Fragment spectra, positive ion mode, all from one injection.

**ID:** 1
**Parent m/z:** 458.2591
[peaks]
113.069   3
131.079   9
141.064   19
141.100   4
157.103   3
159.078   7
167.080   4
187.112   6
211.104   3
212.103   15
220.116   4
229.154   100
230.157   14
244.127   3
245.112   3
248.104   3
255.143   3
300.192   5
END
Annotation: Unassigned. tR 2.3 min.

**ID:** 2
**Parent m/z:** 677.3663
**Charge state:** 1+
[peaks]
136.076   10
137.079   2
185.164   14 C10H21N2O+
186.168   3
188.071   5
201.126   2
205.099   9 C16H13+
206.100   3
213.158   17 C11H21N2O2+
214.163   2
233.129   7
261.119   5 C9H17N4O5+
302.091   5 C18H12N3O2+
302.147   100
303.152   21
304.156   2
465.209   14
466.211   4
END
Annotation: Likely formula C36H48N6O7 ([M+H]+, ion C36H49N6O7+). Likely class: Polypeptides. tR 3.7 min.
Chance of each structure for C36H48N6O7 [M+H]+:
  CCC(C)C(N)C(=O)NC(C(=O)NC(Cc1ccc(O)cc1)C(=O)N1CCCC1C(=O)NC(Cc1c[nH]c2ccccc12)C(=O)O)C(C)C (20%)
  CCC(C)C(NC(=O)C(N)C(C)C)C(=O)NC(Cc1ccc(O)cc1)C(=O)N1CCCC1C(=O)NC(Cc1c[nH]c2ccccc12)C(=O)O (in silico) (13%)
  none of these (67%)

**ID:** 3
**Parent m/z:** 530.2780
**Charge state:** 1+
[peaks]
126.021   45 C2H8NO3S+
197.136   19 C12H21S+
199.150   23 C12H23S+
208.065   71
209.132   48 C16H17+
215.138   23
223.149   21 C14H23S+
227.141   23 C16H19O+
229.160   22 C13H25OS+
241.161   20 C14H25OS+
267.176   32 C16H27OS+
315.209   25 C24H27+
333.218   100 C24H29O+
334.222   36
351.233   56 C21H35O2S+
369.241   28 C24H33O3+
458.240   20
476.244   32 C26H38NO5S+ (loss of 3 H2O)
END
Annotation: Likely formula C26H43NO8S ([M+H]+, ion C26H44NO8S+). Likely class: Steroids and steroid derivatives. tR 3.5 min.
Chance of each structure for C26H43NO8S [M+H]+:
  CC(C=CC(=O)NCCS(=O)(=O)O)C1CCC2C3C(O)C(O)C4CC(O)CCC4(C)C3CC(O)C12C (20%)
  CC(CCC(=O)NCCS(=O)(=O)O)C1CCC2C3C(O)CC4CC(O)CC(=O)C4(C)C3CC(O)C12C (in silico) (3%)
  none of these (77%)

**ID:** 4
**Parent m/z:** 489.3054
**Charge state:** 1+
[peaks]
116.070   41 C5H10NO2+
117.074   5
120.080   58 C8H10N+
121.083   5
199.120   2
199.180   100 C11H23N2O+
200.185   11
201.126   3
217.132   2
227.175   37 C12H23N2O2+
228.157   2
228.181   4
229.153   40 C11H21N2O3+
230.158   6
233.166   9
263.138   44 C14H19N2O3+
264.140   6
374.251   3
END
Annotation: Ion formula C26H41N4O5+; adduct and structure open. Likely class: Polypeptides. tR 3.8 min.

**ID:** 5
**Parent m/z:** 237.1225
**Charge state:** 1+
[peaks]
103.050   23 C3H7N2O2+
104.059   6
105.063   6
120.080   100 C8H10N+
121.080   18
122.090   6
126.052   5
132.078   10
136.068   6
146.058   16
152.024   6
158.087   6
166.091   4
170.971   6
209.088   10
216.963   4
228.982   4
234.015   5
END
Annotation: Likely formula C12H16N2O3 ([M+H]+, ion C12H17N2O3+). Likely class: Carboxylic acids and derivatives. tR 0.7 min.

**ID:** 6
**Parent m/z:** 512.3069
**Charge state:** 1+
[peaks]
126.056   4
167.117   2
183.153   1
185.097   1
185.166   11
186.168   2
195.114   7
203.102   100 C8H15N2O4+
204.103   8
205.109   1
211.140   2
213.095   1
213.126   2
213.158   5 C11H21N2O2+
282.145   2
300.153   88 C13H22N3O5+
301.158   11
302.159   2
END
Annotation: Likely formula C24H41N5O7 ([M+H]+, ion C24H42N5O7+). Likely class: Polypeptides. tR 2.3 min.
Chance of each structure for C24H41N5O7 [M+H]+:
  CC(C)CC(N)C(=O)NC(C(=O)N1CCCC1C(=O)N1CCCC1C(=O)NC(CO)C(=O)O)C(C)C (in silico) (7%)
  CCC(C)C(N)C(=O)NC(C(=O)N1CCCC1C(=O)N1CCCC1C(=O)NC(CO)C(=O)O)C(C)C (in silico) (7%)
  CCC(C)C(NC(=O)C(N)C(C)C)C(=O)N1CCCC1C(=O)N1CCCC1C(=O)NC(CO)C(=O)O (in silico) (3%)
  none of these (83%)

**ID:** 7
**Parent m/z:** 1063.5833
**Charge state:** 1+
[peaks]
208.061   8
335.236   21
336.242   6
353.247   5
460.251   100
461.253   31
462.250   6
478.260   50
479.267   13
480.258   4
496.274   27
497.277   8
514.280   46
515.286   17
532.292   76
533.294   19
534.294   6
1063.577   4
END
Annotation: Ion formula C52H91N2O16S2+; adduct and structure open. Likely class: Steroids and steroid derivatives. tR 3.6 min.

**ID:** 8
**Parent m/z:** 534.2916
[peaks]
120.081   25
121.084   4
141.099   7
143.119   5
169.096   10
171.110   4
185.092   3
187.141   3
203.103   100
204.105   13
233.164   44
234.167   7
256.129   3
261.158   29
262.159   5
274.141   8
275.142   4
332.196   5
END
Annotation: No confident match or formula. tR 2.9 min.

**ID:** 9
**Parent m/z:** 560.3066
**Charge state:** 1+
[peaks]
110.073   3
120.080   10 C8H10N+
143.085   3
185.092   3
195.117   4
201.121   7
203.103   100 C8H15N2O4+
204.106   7
213.124   3
215.140   6
217.119   4
229.119   5
233.165   12
234.170   3
244.129   3
261.157   6 C15H21N2O2+
300.154   90 C13H22N3O5+
301.157   19
END
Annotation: Ion formula C28H42N5O7+; adduct and structure open. Likely class: Polypeptides. tR 2.9 min.

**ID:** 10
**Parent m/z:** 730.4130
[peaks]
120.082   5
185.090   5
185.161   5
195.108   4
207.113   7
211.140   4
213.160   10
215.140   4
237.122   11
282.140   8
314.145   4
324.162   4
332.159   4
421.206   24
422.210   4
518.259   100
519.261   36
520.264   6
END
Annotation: Not annotated. tR 3.3 min.

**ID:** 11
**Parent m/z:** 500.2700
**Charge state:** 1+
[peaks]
127.086   52 C6H11N2O+
155.082   95 C7H11N2O2+
156.077   12
183.111   18 C7H13N5O+•
199.108   100 C9H15N2O3+
200.110   11
227.101   99 C10H15N2O4+
229.117   62 C10H17N2O4+
230.117   11 C14H16NO2+
247.132   11 C15H19O3+
256.127   25 C11H18N3O4+
284.122   77 C12H18N3O5+
326.163   14 C19H22N2O3+•
344.181   87 C15H26N3O6+
355.200   18 C21H27N2O3+
383.192   14 C17H27N4O6+
401.202   24
402.204   11
END
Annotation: Likely formula C22H37N5O8 ([M+H]+, ion C22H38N5O8+). Likely class: Polypeptides. tR 2.6 min.
Chance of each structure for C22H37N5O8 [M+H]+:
  CC(C)C(N)C(=O)NCC(=O)N1CCCC1C(=O)NC(CCC(=O)O)C(=O)NC(C(=O)O)C(C)C (in silico) (18%)
  none of these (82%)

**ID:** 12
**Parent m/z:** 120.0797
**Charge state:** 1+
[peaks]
102.010   5
102.046   12 C8H6+•
103.054   100 C8H7+ (loss of NH3)
104.051   17
105.059   4
118.059   8
120.080   28 C8H10N+ (precursor)
END
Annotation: Ion formula C8H10N+; adduct and structure open. tR 0.4 min.

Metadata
Source given for the study: animalia
Acquired on: maXis
Preparation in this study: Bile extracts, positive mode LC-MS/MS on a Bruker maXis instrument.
Material: bile
Method: positive mode LC-MS/MS, maXis
Study: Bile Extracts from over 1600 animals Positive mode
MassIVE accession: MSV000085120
